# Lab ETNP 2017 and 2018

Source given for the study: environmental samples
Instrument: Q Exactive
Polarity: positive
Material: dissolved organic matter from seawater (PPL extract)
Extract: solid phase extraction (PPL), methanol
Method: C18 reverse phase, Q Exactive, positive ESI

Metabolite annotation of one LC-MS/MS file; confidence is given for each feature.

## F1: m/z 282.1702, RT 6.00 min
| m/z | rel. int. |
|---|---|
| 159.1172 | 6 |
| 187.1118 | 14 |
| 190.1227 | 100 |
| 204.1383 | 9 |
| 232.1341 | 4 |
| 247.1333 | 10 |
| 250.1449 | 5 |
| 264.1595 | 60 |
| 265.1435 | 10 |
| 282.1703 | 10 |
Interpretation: Composition C15H24NO4+; not identified further. Confidence 1.00.
Annotated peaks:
  159.1172 = C12H15+
  187.1118 = C13H15O+ loss of C2H9NO3
  190.1227 = C12H16NO+ loss of C3H8O3
  204.1383 = C13H18NO+ loss of C2H6O3
  232.1341 = C14H18NO2+ loss of CH6O2
  247.1333 = C15H19O3+ loss of H2O + NH3
  264.1595 = C15H22NO3+ loss of H2O
  265.1435 = C15H21O4+ loss of NH3
  282.1703 = C15H24NO4+ (precursor)

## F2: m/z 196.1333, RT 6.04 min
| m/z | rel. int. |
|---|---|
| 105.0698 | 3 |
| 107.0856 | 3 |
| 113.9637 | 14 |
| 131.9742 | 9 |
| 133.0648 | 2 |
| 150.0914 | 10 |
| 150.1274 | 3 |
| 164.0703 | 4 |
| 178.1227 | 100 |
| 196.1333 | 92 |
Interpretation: Composition C11H18NO2+; not identified further. Confidence 1.00.
Annotated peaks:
  150.0914 = C9H12NO+ loss of C2H6O
  178.1227 = C11H16NO+ loss of H2O
  196.1333 = C11H18NO2+ (precursor)

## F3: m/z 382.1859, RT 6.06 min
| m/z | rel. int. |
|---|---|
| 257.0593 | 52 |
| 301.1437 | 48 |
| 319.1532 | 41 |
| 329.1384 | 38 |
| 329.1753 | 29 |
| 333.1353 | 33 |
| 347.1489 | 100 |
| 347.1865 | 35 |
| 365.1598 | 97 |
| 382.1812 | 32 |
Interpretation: C19H28NO7+; most likely C19H24O7 as [M+NH4]+. No structure assigned. Confidence 0.96.
Annotated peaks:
  301.1437 = C18H21O4+ loss of CH7NO3
  319.1532 = C18H23O5+ loss of CH5NO2
  329.1384 = C19H21O5+ loss of 2 H2O + NH3
  347.1489 = C19H23O6+ loss of H2O + NH3
  365.1598 = C19H25O7+ loss of NH3

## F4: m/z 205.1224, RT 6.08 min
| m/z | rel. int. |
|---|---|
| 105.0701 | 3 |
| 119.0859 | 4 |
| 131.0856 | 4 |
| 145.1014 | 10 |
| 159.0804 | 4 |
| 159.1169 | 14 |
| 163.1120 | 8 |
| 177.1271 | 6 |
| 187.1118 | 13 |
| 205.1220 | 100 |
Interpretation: Composition C13H17O2+; not identified further. Confidence 1.00.
Annotated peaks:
  105.0701 = C8H9+
  119.0859 = C9H11+ loss of C4H6O2
  131.0856 = C10H11+ loss of C3H6O2
  145.1014 = C11H13+ loss of C2H4O2
  159.0804 = C11H11O+ loss of C2H6O
  159.1169 = C12H15+ loss of CH2O2
  163.1120 = C11H15O+ loss of C2H2O
  177.1271 = C12H17O+ loss of CO
  187.1118 = C13H15O+ loss of H2O
  205.1220 = C13H17O2+ (precursor)

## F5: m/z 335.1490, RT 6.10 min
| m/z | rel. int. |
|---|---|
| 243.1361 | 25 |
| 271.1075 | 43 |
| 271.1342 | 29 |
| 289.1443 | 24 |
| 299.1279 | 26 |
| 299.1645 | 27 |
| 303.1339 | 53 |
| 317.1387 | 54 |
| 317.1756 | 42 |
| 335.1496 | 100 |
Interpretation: Composition C18H23O6+; not identified further. Confidence 0.94.
Annotated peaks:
  289.1443 = C17H21O4+ loss of CH2O2
  299.1279 = C18H19O4+ loss of 2 H2O
  317.1387 = C18H21O5+ loss of H2O
  335.1496 = C18H23O6+ (precursor)

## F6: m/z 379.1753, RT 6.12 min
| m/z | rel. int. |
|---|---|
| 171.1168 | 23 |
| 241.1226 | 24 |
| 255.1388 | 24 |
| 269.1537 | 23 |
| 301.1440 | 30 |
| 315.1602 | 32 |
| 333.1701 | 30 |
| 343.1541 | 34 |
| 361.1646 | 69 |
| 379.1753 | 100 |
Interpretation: C20H27O7+; most likely C20H26O7 as [M+H]+. No structure assigned. Confidence 0.91.
Annotated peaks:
  171.1168 = C13H15+
  241.1226 = C16H17O2+
  255.1388 = C17H19O2+
  269.1537 = C18H21O2+
  301.1440 = C18H21O4+ loss of C2H6O3
  333.1701 = C19H25O5+ loss of CH2O2
  343.1541 = C20H23O5+ loss of 2 H2O
  361.1646 = C20H25O6+ loss of H2O
  379.1753 = C20H27O7+ (precursor)

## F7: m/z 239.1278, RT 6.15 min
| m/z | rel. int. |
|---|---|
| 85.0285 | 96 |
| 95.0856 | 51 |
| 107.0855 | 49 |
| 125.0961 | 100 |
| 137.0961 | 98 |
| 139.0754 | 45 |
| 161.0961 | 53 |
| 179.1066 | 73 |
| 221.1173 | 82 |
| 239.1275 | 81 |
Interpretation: C13H19O4+; most likely C13H18O4 as [M+H]+. No structure assigned. Confidence 0.96.
Annotated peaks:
  85.0285 = C4H5O2+
  95.0856 = C7H11+
  107.0855 = C8H11+
  125.0961 = C8H13O+
  137.0961 = C9H13O+
  139.0754 = C8H11O2+
  161.0961 = C11H13O+ loss of C2H6O3
  179.1066 = C11H15O2+ loss of C2H4O2
  221.1173 = C13H17O3+ loss of H2O
  239.1275 = C13H19O4+ (precursor)

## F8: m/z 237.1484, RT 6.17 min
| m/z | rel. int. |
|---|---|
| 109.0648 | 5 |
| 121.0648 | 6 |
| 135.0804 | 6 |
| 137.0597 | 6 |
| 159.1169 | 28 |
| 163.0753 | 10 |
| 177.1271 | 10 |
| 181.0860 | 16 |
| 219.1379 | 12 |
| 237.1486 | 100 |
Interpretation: C14H21O3+; most likely C14H20O3 as [M+H]+. No structure assigned. Confidence 0.90.
Annotated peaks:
  109.0648 = C7H9O+
  121.0648 = C8H9O+
  135.0804 = C9H11O+
  137.0597 = C8H9O2+
  159.1169 = C12H15+ loss of C2H6O3
  163.0753 = C10H11O2+ loss of C4H10O
  177.1271 = C12H17O+ loss of C2H4O2
  181.0860 = C10H13O3+ loss of C4H8
  219.1379 = C14H19O2+ loss of H2O
  237.1486 = C14H21O3+ (precursor)

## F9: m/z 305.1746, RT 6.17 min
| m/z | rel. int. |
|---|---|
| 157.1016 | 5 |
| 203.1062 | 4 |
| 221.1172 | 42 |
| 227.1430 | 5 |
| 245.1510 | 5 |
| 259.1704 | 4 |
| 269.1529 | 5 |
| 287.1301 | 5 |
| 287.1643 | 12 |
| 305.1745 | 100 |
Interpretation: Composition C18H25O4+; not identified further. Confidence 1.00.
Annotated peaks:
  157.1016 = C12H13+
  203.1062 = C13H15O2+
  221.1172 = C13H17O3+ loss of C5H8O
  227.1430 = C16H19O+ loss of C2H6O3
  269.1529 = C18H21O2+ loss of 2 H2O
  287.1643 = C18H23O3+ loss of H2O
  305.1745 = C18H25O4+ (precursor)

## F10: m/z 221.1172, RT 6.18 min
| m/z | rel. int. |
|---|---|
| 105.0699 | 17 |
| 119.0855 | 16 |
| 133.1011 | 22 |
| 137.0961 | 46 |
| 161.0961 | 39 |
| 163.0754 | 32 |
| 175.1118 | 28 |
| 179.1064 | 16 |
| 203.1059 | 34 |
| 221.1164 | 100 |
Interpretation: Composition C13H17O3+; not identified further. Confidence 1.00. Possibly an in-source product of F7.
Annotated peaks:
  105.0699 = C8H9+
  119.0855 = C9H11+
  133.1011 = C10H13+ loss of C3H4O3
  137.0961 = C9H13O+ loss of C4H4O2
  161.0961 = C11H13O+ loss of C2H4O2
  163.0754 = C10H11O2+ loss of C3H6O
  175.1118 = C12H15O+ loss of CH2O2
  179.1064 = C11H15O2+ loss of C2H2O
  203.1059 = C13H15O2+ loss of H2O
  221.1164 = C13H17O3+ (precursor)

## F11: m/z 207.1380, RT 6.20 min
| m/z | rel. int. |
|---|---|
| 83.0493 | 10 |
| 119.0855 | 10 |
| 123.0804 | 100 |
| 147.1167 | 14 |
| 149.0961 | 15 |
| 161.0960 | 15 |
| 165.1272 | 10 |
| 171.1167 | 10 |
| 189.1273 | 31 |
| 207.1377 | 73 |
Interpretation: Composition C13H19O2+; not identified further. Confidence 1.00.
Possible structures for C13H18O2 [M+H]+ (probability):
  4-Oxo-b-ionone, CC(=O)C=CC1=C(C)C(=O)CCC1(C)C 0.08
  3,5,5-trimethyl-4-[(E)-3-oxobut-1-enyl]cyclohex-2-en-1-one, CC(=O)C=CC1C(C)=CC(=O)CC1(C)C 0.05
  CC1=CCC2(O1)C(C)=CC(=O)CC2(C)C 0.05
  something else 0.82
Annotated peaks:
  83.0493 = C5H7O+
  119.0855 = C9H11+ loss of C4H8O2
  123.0804 = C8H11O+ loss of C5H8O
  147.1167 = C11H15+ loss of C2H4O2
  149.0961 = C10H13O+ loss of C3H6O
  161.0960 = C11H13O+ loss of C2H6O
  165.1272 = C11H17O+ loss of C2H2O
  171.1167 = C13H15+ loss of 2 H2O
  189.1273 = C13H17O+ loss of H2O
  207.1377 = C13H19O2+ (precursor)

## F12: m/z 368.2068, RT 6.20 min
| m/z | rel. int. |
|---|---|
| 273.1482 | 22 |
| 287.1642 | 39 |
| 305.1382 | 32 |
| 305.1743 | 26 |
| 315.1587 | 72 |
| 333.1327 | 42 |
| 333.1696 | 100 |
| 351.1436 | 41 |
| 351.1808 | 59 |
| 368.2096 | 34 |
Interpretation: C19H30NO6+; most likely C19H26O6 as [M+NH4]+. No structure assigned. Confidence 0.96.
Annotated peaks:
  273.1482 = C17H21O3+ loss of C2H9NO3
  287.1642 = C18H23O3+ loss of CH7NO3
  305.1382 = C17H21O5+ loss of C2H9NO
  305.1743 = C18H25O4+ loss of CH5NO2
  315.1587 = C19H23O4+ loss of 2 H2O + NH3
  333.1696 = C19H25O5+ loss of H2O + NH3
  351.1808 = C19H27O6+ loss of NH3
  368.2096 = C19H30NO6+ (precursor)
